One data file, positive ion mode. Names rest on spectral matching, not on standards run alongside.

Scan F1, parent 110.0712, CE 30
'55.0542': 0.5 | '56.0495': 1.2 (C3H6N+ (loss of C2H2N2)) | '68.0496': 0.6 | '68.9822': 1.0 | '69.0448': 0.5 | '69.0529': 0.6 | '81.0448': 1.4 (C4H5N2+ (loss of CH3N)) | '82.0138': 0.7 | '82.0526': 2.0 | '82.0652': 2.7 | '83.0605': 16.6 (C4H7N2+ (loss of HCN)) | '86.9928': 1.1 | '87.0041': 1.5 | '92.0495': 0.6 | '93.0448': 12.9 (C5H5N2+ (loss of NH3)) | '100.0244': 2.2 | '105.0033': 1.5 | '110.0712': 100.0 (precursor).
-> Ion formula C5H8N3+; adduct and structure open. Possibly formed in the source.

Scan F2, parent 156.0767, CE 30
'82.0526': 1.8 | '83.0605': 5.4 (C4H7N2+ (loss of C2H3NO2)) | '93.0448': 3.1 (C5H5N2+ (loss of CH5NO2)) | '95.0604': 6.0 (C5H7N2+ (loss of CH3NO2)) | '110.0712': 100.0 (C5H8N3+ histidine immonium) | '111.0552': 17.9 | '114.0661': 1.3 | '128.0705': 1.0 | '138.0549': 12.8 | '156.0767': 49.0 (precursor).
-> Neutral formula C6H9N3O2 ([M+H]+); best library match histidine, SMILES c1ncc(CC(N)C(=O)O)[nH]1. No standard was run, so an isomer is possible. Belongs to Organic acids and derivatives / Carboxylic acids and derivatives.

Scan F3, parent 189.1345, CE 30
'58.0652': 1.0 | '60.0809': 28.3 (C3H10N+) | '84.0809': 100.0 (C5H10N+) | '85.0649': 1.4 | '86.0965': 1.2 | '130.0862': 66.7 (C6H12NO2+ (loss of CH5N3)) | '144.1130': 3.3 | '144.1382': 4.0 | '189.1361': 8.1 (precursor).
-> Ion formula C7H17N4O2+; adduct and structure open. Class: Carboxylic acids and derivatives.

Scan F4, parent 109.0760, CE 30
'67.0417': 0.9 | '67.0543': 0.9 (C5H7+ (loss of CH2N2)) | '68.0495': 6.8 (C4H6N+ (loss of C2H3N)) | '80.0496': 0.5 (C5H6N+ (loss of CH3N)) | '81.0336': 0.9 | '81.0448': 3.6 (C4H5N2+ (loss of C2H4)) | '81.0700': 1.2 | '82.0652': 5.2 (C5H8N+ (loss of HCN)) | '83.0604': 6.6 (C4H7N2+ (loss of C2H2)) | '93.0448': 4.9 (C5H5N2+ (loss of CH4)) | '109.0760': 100.0 (precursor).
-> Ion formula C6H9N2+; adduct and structure open.

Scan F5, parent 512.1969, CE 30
'84.0445': 34.9 (C4H6NO+) | '126.0549': 100.0 (C6H8NO2+) | '138.0549': 38.8 (C7H8NO2+) | '144.0656': 40.8 (C6H10NO3+) | '168.0658': 16.4 (C8H10NO3+) | '186.0758': 28.5 (C8H12NO4+) | '204.0866': 99.3 (C8H14NO5+) | '226.8493': 27.3 | '366.1404': 25.1 (C14H24NO10+).
-> Ion formula C20H34NO14+; adduct and structure open. Class: Organooxygen compounds.

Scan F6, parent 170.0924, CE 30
'68.0495': 1.7 | '83.0605': 6.2 (C4H7N2+ (loss of C3H5NO2)) | '84.0444': 2.2 | '85.0478': 1.8 | '95.0604': 0.9 | '96.0682': 23.2 | '97.0715': 2.8 | '97.0760': 8.9 (C5H9N2+ (loss of C2H3NO2)) | '98.0794': 11.9 | '109.0760': 26.8 (C6H9N2+ (loss of CH3NO2)) | '123.0552': 11.7 (C6H7N2O+ (loss of CH5NO)) | '124.0585': 60.9 | '124.0869': 88.1 (C6H10N3+ (loss of CH2O2)) | '125.0709': 7.6 (C6H9N2O+ (loss of CH3NO)) | '126.0741': 23.2 | '126.1025': 7.5 (C6H12N3+ (loss of CO2)) | '152.0707': 0.9 | '153.0659': 1.3 | '170.0923': 100.0 (precursor).
-> Ion formula C7H12N3O2+; adduct and structure open. Possibly formed in the source.

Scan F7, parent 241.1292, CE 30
'95.0605': 7.4 (C5H7N2+) | '109.0760': 15.9 (C6H9N2+) | '110.0712': 100.0 (C5H8N3+) | '122.0713': 10.6 (C6H8N3+) | '124.0868': 60.6 (C6H10N3+) | '126.1025': 7.4 (C6H12N3+) | '136.0868': 8.6 (C7H10N3+) | '156.0767': 75.1 (C6H10N3O2+ (loss of C4H7NO)) | '160.0873': 4.7 (C9H10N3+ (loss of CH7NO3)) | '166.0973': 7.5 (C8H12N3O+ (loss of C2H5NO2)) | '170.0923': 30.6 (C7H12N3O2+ (loss of C3H5NO)) | '178.0972': 14.0 (C9H12N3O+ (loss of CH5NO2)) | '194.0922': 12.9 (C9H12N3O2+ (loss of CH5NO)) | '195.1244': 13.2 (C9H15N4O+ (loss of CH2O2)) | '211.0427': 5.3 | '212.1030': 4.7 (C9H14N3O3+ (loss of CH3N)) | '223.1193': 6.0 (C10H15N4O2+ (loss of H2O)) | '224.1029': 35.3 (C10H14N3O3+ (loss of NH3)) | '226.0656': 20.9 | '226.8402': 4.9 | '226.8574': 5.2 | '241.1302': 98.2 (precursor).
-> Likely formula C10H16N4O3 ([M+H]+, ion C10H17N4O3+).

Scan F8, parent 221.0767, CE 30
'58.0651': 5.9 (C3H8N+) | '60.0445': 46.6 (C2H6NO+) | '70.0288': 50.5 (C3H4NO+) | '74.0237': 44.0 (C2H4NO2+) | '84.0445': 13.2 (C4H6NO+) | '88.0394': 21.9 (C3H6NO2+) | '106.0498': 100.0 (C3H8NO3+) | '116.0342': 4.2 (C4H6NO3+) | '129.0657': 3.8 | '130.0498': 55.2 (C5H8NO3+ (loss of C2H5NO3)) | '134.0446': 3.4 | '140.0343': 2.4 | '157.0607': 8.4 (C6H9N2O3+ (loss of CH2O2 + H2O)) | '175.0713': 27.4 (C6H11N2O4+ (loss of CH2O2)) | '175.0864': 3.6 | '186.0398': 8.8 (C7H8NO5+ (loss of H2O + NH3)) | '203.0661': 64.7 (C7H11N2O5+ (loss of H2O)) | '204.0874': 2.0 | '221.0768': 71.6 (precursor).
-> Likely formula C7H12N2O6 ([M+H]+, ion C7H13N2O6+).
Chance of each structure for C7H12N2O6 [M+H]+: beta-Aspartylserine, NC(CC(=O)NC(CO)C(=O)O)C(=O)O: 0.37; Asp-Ser, NC(CC(=O)O)C(=O)NC(CO)C(=O)O: 0.04; something else: 0.59

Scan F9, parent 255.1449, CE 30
'69.0335': 3.9 (C4H5O+) | '72.0809': 4.2 (C4H10N+) | '84.0809': 26.5 (C5H10N+) | '86.0601': 4.6 (C4H8NO+) | '109.0759': 23.7 (C6H9N2+) | '110.0837': 11.0 | '123.0552': 45.6 (C6H7N2O+) | '123.0916': 41.7 (C7H11N2+) | '125.0709': 4.4 (C6H9N2O+) | '126.0549': 10.1 (C6H8NO2+) | '130.0863': 7.4 (C6H12NO2+) | '153.0658': 5.6 (C7H9N2O2+) | '167.0815': 4.0 (C8H11N2O2+ (loss of C3H8N2O)) | '170.0924': 13.8 (C7H12N3O2+ (loss of C4H7NO)) | '184.1076': 6.5 (C8H14N3O2+ (loss of C3H5NO)) | '192.1018': 5.5 | '194.1284': 9.5 (C10H16N3O+ (loss of CH3NO2)) | '210.1124': 14.1 | '211.1552': 13.0 (C10H19N4O+ (loss of CO2)) | '226.8447': 5.8 | '238.1186': 10.6 (C11H16N3O3+ (loss of NH3)) | '255.1453': 100.0 (precursor).
-> Ion formula C11H19N4O3+; adduct and structure open.

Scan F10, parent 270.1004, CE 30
'56.0495': 12.9 (C3H6N+) | '67.0543': 10.2 (C5H7+) | '71.0491': 7.2 (C4H7O+) | '87.0440': 6.4 (C4H7O2+) | '88.0216': 52.0 (C3H6NS+) | '95.0492': 27.3 (C6H7O+) | '102.0549': 6.9 (C4H8NO2+) | '113.0597': 63.4 (C6H9O2+) | '134.0270': 98.2 (C4H8NO2S+) | '226.8517': 9.1 | '234.0789': 6.8 (C9H16NO4S+ (loss of 2 H2O)) | '235.0630': 11.2 (C9H15O5S+ (loss of H2O + NH3)) | '252.0895': 8.5 (C9H18NO5S+ (loss of H2O)) | '253.0740': 5.8 (C9H17O6S+ (loss of NH3)) | '270.1001': 100.0 (precursor).
-> Likely formula C9H19NO6S ([M+H]+, ion C9H20NO6S+).
Chance of each structure for C9H19NO6S [M+H]+: NC(CCSCC(O)C(O)C(O)CO)C(=O)O (in silico): 0.16; something else: 0.84

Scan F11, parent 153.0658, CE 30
'68.0495': 1.3 | '83.0605': 1.9 (C4H7N2+ (loss of C3H2O2)) | '89.0234': 1.3 | '95.0604': 2.8 (C5H7N2+ (loss of C2H2O2)) | '96.0683': 5.7 | '97.0760': 5.1 (C5H9N2+ (loss of C2O2)) | '99.0553': 1.8 (C4H7N2O+ (loss of C3H2O)) | '107.0161': 1.9 | '107.0604': 4.5 (C6H7N2+ (loss of CH2O2)) | '108.0444': 2.3 (C6H6NO+ (loss of CH3NO)) | '109.0760': 5.9 (C6H9N2+ (loss of CO2)) | '110.0600': 1.5 | '111.0553': 15.2 (C5H7N2O+ (loss of C2H2O)) | '125.0709': 43.8 (C6H9N2O+ (loss of CO)) | '126.0549': 2.2 (C6H8NO2+ (loss of HCN)) | '135.0553': 11.0 (C7H7N2O+ (loss of H2O)) | '135.0917': 1.6 | '136.0394': 2.0 (C7H6NO2+ (loss of NH3)) | '136.0757': 2.2 | '153.0659': 100.0 (precursor).
-> Ion formula C7H9N2O2+; adduct and structure open.

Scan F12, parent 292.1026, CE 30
'60.0445': 6.8 (C2H6NO+) | '84.0444': 21.0 (C4H6NO+) | '85.0285': 9.1 (C4H5O2+) | '97.0284': 34.6 (C5H5O2+) | '102.0549': 10.3 (C4H8NO2+) | '112.0392': 6.0 (C5H6NO2+) | '114.0548': 14.0 (C5H8NO2+) | '121.0283': 8.9 (C7H5O2+) | '127.0388': 8.5 (C6H7O3+) | '130.0498': 15.1 (C5H8NO3+) | '142.0499': 7.8 (C6H8NO3+) | '148.0603': 14.8 (C5H10NO4+) | '160.0600': 7.2 (C6H10NO4+) | '203.0660': 7.0 | '208.0603': 10.6 (C10H10NO4+ (loss of CH8O4)) | '226.0708': 28.1 (C10H12NO5+ (loss of CH6O3)) | '226.8553': 8.4 | '246.0968': 9.8 (C10H16NO6+ (loss of CH2O2)) | '250.8806': 7.3 | '268.8907': 20.5 | '274.0912': 37.3 (C11H16NO7+ (loss of H2O)) | '292.1018': 100.0 (precursor).
-> Ion formula C11H18NO8+; adduct and structure open. Class: Carboxylic acids and derivatives.
